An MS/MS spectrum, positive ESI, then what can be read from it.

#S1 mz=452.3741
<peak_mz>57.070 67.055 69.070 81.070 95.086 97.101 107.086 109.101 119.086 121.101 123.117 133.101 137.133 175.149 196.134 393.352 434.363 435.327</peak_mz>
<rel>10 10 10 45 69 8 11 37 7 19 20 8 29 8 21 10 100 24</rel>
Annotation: Composition C27H50NO4+; not identified further. tR 9.0 min.
Fragment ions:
434.363 C27H48NO3+ loss of H2O
196.134 C11H18NO2+
137.133 C10H17+
123.117 C9H15+
119.086 C9H11+
109.101 C8H13+
107.086 C8H11+
97.101 C7H13+
95.086 C7H11+
81.070 C6H9+
69.070 C5H9+
67.055 C5H7+
57.070 C4H9+

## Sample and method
Source: Homo sapiens
Mass spectrometer: Q Exactive
Extract: 90% methanol
Swab type: S3
Method: C18 RP-UHPLC Q Exactive positive
Material: feces
Study: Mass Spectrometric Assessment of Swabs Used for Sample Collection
